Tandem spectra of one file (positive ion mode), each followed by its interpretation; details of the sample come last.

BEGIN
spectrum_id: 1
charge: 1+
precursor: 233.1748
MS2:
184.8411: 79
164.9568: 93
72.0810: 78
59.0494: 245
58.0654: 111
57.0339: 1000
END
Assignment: Ion formula C12H25O4+; adduct and structure open. Observed at 365 s. Energy setting: 35.
Peaks:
- 57.0339 C3H5O+
- 59.0494 C3H7O+
Chance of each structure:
- Tetrapropylene glycol, CC(O)COC(C)COC(C)COC(C)CO as [M+H-H2O]+ (0.04)
- CC(O)COC(C)COCC(C)OCC(C)O as [M+H-H2O]+ (0.03)
- CC=COCC(C)OCC(C)OCC(C)O as [M+H]+ (0.03)
- other (0.90)

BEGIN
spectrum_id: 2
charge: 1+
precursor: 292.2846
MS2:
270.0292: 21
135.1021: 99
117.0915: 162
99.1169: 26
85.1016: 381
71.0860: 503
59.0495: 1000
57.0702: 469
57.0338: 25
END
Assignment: Ion C16H38NO3+, likely [M+NH4]+ of C16H34O3; structure open. Observed at 365 s. Energy setting: 35.
Peaks:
- 57.0702 C4H9+
- 59.0495 C3H7O+
- 71.0860 C5H11+
- 85.1016 C6H13+
- 117.0915 C6H13O2+
- 135.1021 C6H15O3+

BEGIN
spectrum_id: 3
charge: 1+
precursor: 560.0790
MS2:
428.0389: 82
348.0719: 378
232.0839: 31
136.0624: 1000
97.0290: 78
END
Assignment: Adenosine 5'-diphosphoribose, Nc1ncnc2c1ncn2C1OC(COP(=O)(O)OP(=O)(O)OCC(O)C(O)C(O)C=O)C(O)C1O or a close isomer (C15H23N5O14P2, [M+H]+). Likely class: Purine nucleotides. Observed at 366 s. Energy setting: 35.
Peaks:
- 97.0290 C5H5O2+
- 136.0624 C5H6N5+
- 428.0389 C10H16N5O10P2+
Chance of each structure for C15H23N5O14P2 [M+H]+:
- Adenosine 5'-diphosphoribose, Nc1ncnc2c1ncn2C1OC(COP(=O)(O)OP(=O)(O)OCC2OC(O)C(O)C2O)C(O)C1O (0.13)
- other (0.87)

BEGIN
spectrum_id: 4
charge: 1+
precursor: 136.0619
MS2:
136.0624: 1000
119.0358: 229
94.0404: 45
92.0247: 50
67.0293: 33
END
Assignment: Ion formula C5H6N5+; adduct and structure open. Likely class: Imidazopyrimidines. Possibly formed in the source. Observed at 367 s. Energy setting: 35.
Peaks:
- 67.0293 C3H3N2+ (loss of C2H3N3)
- 92.0247 C4H2N3+ (loss of CH4N2)
- 94.0404 C4H4N3+ (loss of CH2N2)
- 119.0358 C5H3N4+ (loss of NH3)
- 136.0624 C5H6N5+ precursor

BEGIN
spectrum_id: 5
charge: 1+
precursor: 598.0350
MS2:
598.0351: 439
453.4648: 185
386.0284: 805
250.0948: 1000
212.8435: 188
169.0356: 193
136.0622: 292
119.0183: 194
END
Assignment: Adenosine 5'-diphosphoribose, Nc1ncnc2c1ncn2C1OC(COP(=O)(O)OP(=O)(O)OCC(O)C(O)C(O)C=O)C(O)C1O or a close isomer (C15H23N5O14P2, [M+K]+). Likely class: Purine nucleotides. Another ion of the same compound would help confirm this. Observed at 367 s. Energy setting: 35.
Peaks:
- 136.0622 C5H6N5+
- 250.0948 C10H12N5O3+
- 598.0351 C15H23KN5O14P2+ precursor

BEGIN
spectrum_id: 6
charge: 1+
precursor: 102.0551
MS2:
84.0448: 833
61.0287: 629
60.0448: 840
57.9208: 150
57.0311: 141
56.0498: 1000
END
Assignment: Ion formula C4H8NO2+; adduct and structure open. Possibly formed in the source. Observed at 368 s. Energy setting: 35.
Peaks:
- 56.0498 C3H6N+ (loss of CH2O2)
- 60.0448 C2H6NO+ (loss of C2H2O)
- 61.0287 C2H5O2+ (loss of C2H3N)
- 84.0448 C4H6NO+ (loss of H2O)

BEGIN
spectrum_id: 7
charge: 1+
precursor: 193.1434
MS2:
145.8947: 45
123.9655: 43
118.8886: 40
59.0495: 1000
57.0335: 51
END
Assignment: Ion formula C9H21O4+; adduct and structure open. Observed at 369 s. Energy setting: 35.
Peaks:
- 57.0335 C3H5O+
- 59.0495 C3H7O+
Chance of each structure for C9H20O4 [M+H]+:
- 2-[2-(2-hydroxypropoxy)propoxy]propan-1-ol, CC(O)COC(C)COC(C)CO (0.30)
- 3-[3-(3-hydroxypropoxy)propoxy]propan-1-ol, OCCCOCCCOCCCO (0.10)
- CC(CO)OCCCOCCCO (in silico) (0.03)
- other (0.57)

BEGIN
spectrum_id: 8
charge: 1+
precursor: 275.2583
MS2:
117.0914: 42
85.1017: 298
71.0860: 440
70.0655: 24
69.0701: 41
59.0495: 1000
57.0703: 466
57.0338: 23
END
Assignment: Ion C16H35O3+, likely [M+H]+ of C16H34O3; structure open. Observed at 370 s. Energy setting: 35.
Peaks:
- 57.0703 C4H9+
- 59.0495 C3H7O+
- 69.0701 C5H9+
- 71.0860 C5H11+
- 85.1017 C6H13+
- 117.0914 C6H13O2+
Chance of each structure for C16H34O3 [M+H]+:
- 1-(1-decoxypropan-2-yloxy)propan-2-ol, CCCCCCCCCCOCC(C)OCC(C)O (0.11)
- CC(C)CCCC(C)CCOCC(C)OCC(C)O (in silico) (0.08)
- other (0.81)

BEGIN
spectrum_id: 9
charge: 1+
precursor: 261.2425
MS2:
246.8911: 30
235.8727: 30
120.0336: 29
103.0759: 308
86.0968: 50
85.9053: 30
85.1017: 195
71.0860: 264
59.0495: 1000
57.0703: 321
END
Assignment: Ion C15H33O3+, likely [M+H]+ of C15H32O3; structure open. Observed at 370 s. Energy setting: 35.
Peaks:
- 57.0703 C4H9+
- 59.0495 C3H7O+
- 71.0860 C5H11+
- 85.1017 C6H13+
- 103.0759 C5H11O2+
Chance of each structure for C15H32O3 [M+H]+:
- 1-[2-(2-methoxyethoxy)ethoxy]decane, CCCCCCCCCCOCCOCCOC (0.45)
- other (0.55)

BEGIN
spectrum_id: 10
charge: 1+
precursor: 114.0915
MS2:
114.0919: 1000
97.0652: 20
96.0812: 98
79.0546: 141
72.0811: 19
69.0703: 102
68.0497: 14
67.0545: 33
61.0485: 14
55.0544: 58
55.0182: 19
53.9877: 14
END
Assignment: Ion formula C6H12NO+; adduct and structure open. Observed at 370 s. Energy setting: 35.
Peaks:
- 55.0182 C3H3O+ (loss of C3H9N)
- 55.0544 C4H7+ (loss of C2H5NO)
- 67.0545 C5H7+ (loss of CH5NO)
- 68.0497 C4H6N+ (loss of C2H6O)
- 69.0703 C5H9+ (loss of CH3NO)
- 72.0811 C4H10N+ (loss of C2H2O)
- 79.0546 C6H7+ (loss of H2O + NH3)
- 96.0812 C6H10N+ (loss of H2O)
- 97.0652 C6H9O+ (loss of NH3)
- 114.0919 C6H12NO+ precursor

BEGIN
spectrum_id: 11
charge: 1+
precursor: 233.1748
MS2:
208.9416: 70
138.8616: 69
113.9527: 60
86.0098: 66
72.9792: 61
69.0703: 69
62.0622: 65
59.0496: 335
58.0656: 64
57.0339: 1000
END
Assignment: Ion formula C12H25O4+; adduct and structure open. Observed at 371 s. Energy setting: 35.
Peaks:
- 57.0339 C3H5O+
- 59.0496 C3H7O+
- 69.0703 C5H9+

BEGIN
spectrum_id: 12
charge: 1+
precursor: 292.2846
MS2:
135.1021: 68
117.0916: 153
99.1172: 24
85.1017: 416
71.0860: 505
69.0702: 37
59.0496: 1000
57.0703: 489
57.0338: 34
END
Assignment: Ion C16H38NO3+, likely [M+NH4]+ of C16H34O3; structure open. Observed at 371 s. Energy setting: 35.
Peaks:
- 57.0703 C4H9+
- 59.0496 C3H7O+
- 71.0860 C5H11+
- 85.1017 C6H13+
- 117.0916 C6H13O2+
- 135.1021 C6H15O3+

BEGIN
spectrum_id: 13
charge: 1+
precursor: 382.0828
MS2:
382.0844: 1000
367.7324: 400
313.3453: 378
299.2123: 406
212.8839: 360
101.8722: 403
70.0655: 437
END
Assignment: No annotation. Observed at 371 s. Energy setting: 35.

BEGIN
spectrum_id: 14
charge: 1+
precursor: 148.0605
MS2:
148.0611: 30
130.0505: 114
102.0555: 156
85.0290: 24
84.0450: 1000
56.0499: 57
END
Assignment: C5H9NO4, seen as [M+H]+. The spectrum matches glutamic acid, NC(CCC(=O)O)C(=O)O (MSI level 2). Observed at 371 s. Energy setting: 35.
Peaks:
- 56.0499 C3H6N+ (loss of C2H4O4)
- 84.0450 C4H6NO+ (loss of CH2O2 + H2O)
- 85.0290 C4H5O2+ (loss of CH5NO2)
- 102.0555 C4H8NO2+ (loss of CH2O2)
- 130.0505 C5H8NO3+ (loss of H2O)
- 148.0611 C5H10NO4+ precursor

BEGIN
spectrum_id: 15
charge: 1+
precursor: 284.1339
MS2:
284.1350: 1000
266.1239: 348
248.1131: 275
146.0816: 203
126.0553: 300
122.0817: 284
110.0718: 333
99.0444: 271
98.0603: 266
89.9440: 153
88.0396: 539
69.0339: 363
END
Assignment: Ion C10H22NO8+, likely [M+H]+ of C10H21NO8; structure open. Observed at 372 s. Energy setting: 35.
Peaks:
- 69.0339 C4H5O+
- 88.0396 C3H6NO2+
- 98.0603 C5H8NO+
- 99.0444 C5H7O2+
- 122.0817 C4H12NO3+
- 126.0553 C6H8NO2+
- 146.0816 C6H12NO3+
- 248.1131 C10H18NO6+ (loss of 2 H2O)
- 266.1239 C10H20NO7+ (loss of H2O)
- 284.1350 C10H22NO8+ precursor

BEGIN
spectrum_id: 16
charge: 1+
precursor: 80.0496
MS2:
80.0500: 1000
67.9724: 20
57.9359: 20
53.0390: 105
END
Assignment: Ion formula C5H6N+; adduct and structure open. Observed at 373 s. Energy setting: 35.
Peaks:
- 53.0390 C4H5+ (loss of HCN)
- 80.0500 C5H6N+ precursor

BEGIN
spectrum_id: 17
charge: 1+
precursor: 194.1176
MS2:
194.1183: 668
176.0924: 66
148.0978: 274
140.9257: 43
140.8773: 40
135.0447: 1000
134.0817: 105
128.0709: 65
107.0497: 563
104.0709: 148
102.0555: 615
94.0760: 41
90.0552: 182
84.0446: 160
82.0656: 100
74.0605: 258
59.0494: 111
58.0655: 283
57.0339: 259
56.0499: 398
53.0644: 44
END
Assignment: Ion formula C11H16NO2+; adduct and structure open. Observed at 373 s. Energy setting: 35.
Peaks:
- 56.0499 C3H6N+
- 57.0339 C3H5O+
- 58.0655 C3H8N+
- 59.0494 C3H7O+
- 74.0605 C3H8NO+
- 82.0656 C5H8N+
- 84.0446 C4H6NO+
- 90.0552 C3H8NO2+
- 102.0555 C4H8NO2+ (loss of C7H8)
- 104.0709 C4H10NO2+ (loss of C7H6)
- 107.0497 C7H7O+ (loss of C4H9NO)
- 128.0709 C6H10NO2+ (loss of C5H6)
- 135.0447 C8H7O2+ (loss of C3H9N)
- 194.1183 C11H16NO2+ precursor
Chance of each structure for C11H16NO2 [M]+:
- (4-carboxyphenyl)methyl-trimethylazanium, C[N+](C)(C)Cc1ccc(C(=O)O)cc1 (0.18)
- other (0.82)

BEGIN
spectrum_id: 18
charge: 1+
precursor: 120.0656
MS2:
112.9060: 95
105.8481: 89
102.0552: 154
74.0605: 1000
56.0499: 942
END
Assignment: Ion C4H10NO3+, likely [M+H]+ of C4H9NO3; structure open. Likely class: Carboxylic acids and derivatives. Observed at 374 s. Energy setting: 35.
Peaks:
- 56.0499 C3H6N+ (loss of CH2O2 + H2O)
- 74.0605 C3H8NO+ (loss of CH2O2)
- 102.0552 C4H8NO2+ (loss of H2O)
Chance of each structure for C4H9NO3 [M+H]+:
- threonine, CC(O)C(N)C(=O)O (0.16)
- other (0.84)

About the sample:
Species: Vibrio cholerae
MS platform: Thermo Fusion Orbitrap
Study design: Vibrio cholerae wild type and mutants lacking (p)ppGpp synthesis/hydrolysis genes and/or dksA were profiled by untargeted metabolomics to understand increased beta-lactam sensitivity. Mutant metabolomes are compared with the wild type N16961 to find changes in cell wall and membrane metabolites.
Material: bacterial cells
Method: hilic pos
Strain: N16961 background
Sample: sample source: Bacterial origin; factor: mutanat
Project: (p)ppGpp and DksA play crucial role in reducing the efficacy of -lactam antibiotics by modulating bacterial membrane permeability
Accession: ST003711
